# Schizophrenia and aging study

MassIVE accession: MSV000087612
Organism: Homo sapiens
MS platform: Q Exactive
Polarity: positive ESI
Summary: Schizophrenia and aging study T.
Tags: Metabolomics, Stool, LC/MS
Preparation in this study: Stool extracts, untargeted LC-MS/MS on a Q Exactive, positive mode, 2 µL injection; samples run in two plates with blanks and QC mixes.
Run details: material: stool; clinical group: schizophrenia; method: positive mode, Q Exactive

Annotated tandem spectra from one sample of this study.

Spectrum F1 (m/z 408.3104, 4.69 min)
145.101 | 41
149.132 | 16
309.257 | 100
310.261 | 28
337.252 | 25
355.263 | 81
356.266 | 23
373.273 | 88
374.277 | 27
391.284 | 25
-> C24H38O4, [M+NH4]+: 12-Ketolithocholic acid or an isomer (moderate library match). CC(CCC(=O)O)C1CCC2C3CCC4CC(O)CCC4(C)C3CC(=O)C12C.
Peak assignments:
- 145.101 = C11H13+
- 149.132 = C11H17+
- 309.257 = C23H33+ (CH9NO4 lost)
- 337.252 = C24H33O+ (H9NO3 lost)
- 355.263 = C24H35O2+ (2 H2O + NH3 lost)
- 373.273 = C24H37O3+ (H2O + NH3 lost)
- 391.284 = C24H39O4+ (NH3 lost)

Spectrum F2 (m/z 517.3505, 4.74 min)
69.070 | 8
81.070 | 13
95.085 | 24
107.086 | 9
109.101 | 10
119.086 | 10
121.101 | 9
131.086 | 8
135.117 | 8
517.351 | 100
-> The ion is best explained as C31H49O6+.
Peak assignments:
- 69.070 = C5H9+
- 81.070 = C6H9+
- 95.085 = C7H11+
- 107.086 = C8H11+
- 109.101 = C8H13+
- 119.086 = C9H11+
- 121.101 = C9H13+
- 131.086 = C10H11+
- 135.117 = C10H15+
- 517.351 = precursor

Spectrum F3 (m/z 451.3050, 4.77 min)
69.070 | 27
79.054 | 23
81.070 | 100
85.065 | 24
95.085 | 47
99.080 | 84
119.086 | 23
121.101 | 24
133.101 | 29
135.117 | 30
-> The ion is C26H43O6+.
Peak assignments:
- 69.070 = C5H9+
- 79.054 = C6H7+
- 81.070 = C6H9+
- 85.065 = C5H9O+
- 95.085 = C7H11+
- 99.080 = C6H11O+
- 119.086 = C9H11+
- 121.101 = C9H13+
- 133.101 = C10H13+
- 135.117 = C10H15+

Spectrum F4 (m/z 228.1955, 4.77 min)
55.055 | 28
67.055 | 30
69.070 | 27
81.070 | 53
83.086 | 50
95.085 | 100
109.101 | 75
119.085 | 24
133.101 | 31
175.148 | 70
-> The ion is C13H26NO2+. Class: Fatty Acyls.
Peak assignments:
- 55.055 = C4H7+
- 67.055 = C5H7+
- 69.070 = C5H9+
- 81.070 = C6H9+
- 83.086 = C6H11+
- 95.085 = C7H11+
- 109.101 = C8H13+
- 119.085 = C9H11+
- 133.101 = C10H13+ (C3H13NO2 lost)
- 175.148 = C13H19+ (2 H2O + NH3 lost)

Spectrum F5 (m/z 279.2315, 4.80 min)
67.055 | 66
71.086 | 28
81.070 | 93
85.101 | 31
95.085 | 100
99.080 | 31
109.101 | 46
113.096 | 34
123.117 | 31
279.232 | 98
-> The ion is C18H31O2+. Class: Fatty Acyls.
Peak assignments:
- 67.055 = C5H7+
- 71.086 = C5H11+
- 81.070 = C6H9+
- 85.101 = C6H13+
- 95.085 = C7H11+
- 99.080 = C6H11O+
- 109.101 = C8H13+
- 113.096 = C7H13O+
- 123.117 = C9H15+
- 279.232 = precursor

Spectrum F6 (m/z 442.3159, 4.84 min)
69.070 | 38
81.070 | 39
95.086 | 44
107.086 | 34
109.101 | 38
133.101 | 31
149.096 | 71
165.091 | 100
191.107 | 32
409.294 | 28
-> The ion is C24H44NO6+.
Peak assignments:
- 69.070 = C5H9+
- 81.070 = C6H9+
- 95.086 = C7H11+
- 107.086 = C8H11+
- 109.101 = C8H13+
- 133.101 = C10H13+
- 149.096 = C10H13O+
- 165.091 = C10H13O2+
- 191.107 = C12H15O2+

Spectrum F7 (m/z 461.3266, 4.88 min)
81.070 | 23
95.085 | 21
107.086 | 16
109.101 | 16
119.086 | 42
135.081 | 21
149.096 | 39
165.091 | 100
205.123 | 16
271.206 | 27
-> The ion is C28H45O5+.
Peak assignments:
- 81.070 = C6H9+
- 95.085 = C7H11+
- 107.086 = C8H11+
- 109.101 = C8H13+
- 119.086 = C9H11+
- 135.081 = C9H11O+
- 149.096 = C10H13O+
- 165.091 = C10H13O2+
- 205.123 = C13H17O2+
- 271.206 = C19H27O+

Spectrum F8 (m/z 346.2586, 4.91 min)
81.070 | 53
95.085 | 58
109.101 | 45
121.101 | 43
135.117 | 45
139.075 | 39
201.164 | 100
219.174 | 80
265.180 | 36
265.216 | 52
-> C18H36NO5+; most likely C18H32O5 as [M+NH4]+. No structure assigned.
Peak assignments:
- 81.070 = C6H9+
- 95.085 = C7H11+
- 109.101 = C8H13+
- 121.101 = C9H13+
- 135.117 = C10H15+
- 139.075 = C8H11O2+
- 201.164 = C15H21+
- 219.174 = C15H23O+
- 265.180 = C16H25O3+ (C2H11NO2 lost)
- 265.216 = C17H29O2+ (CH7NO3 lost)
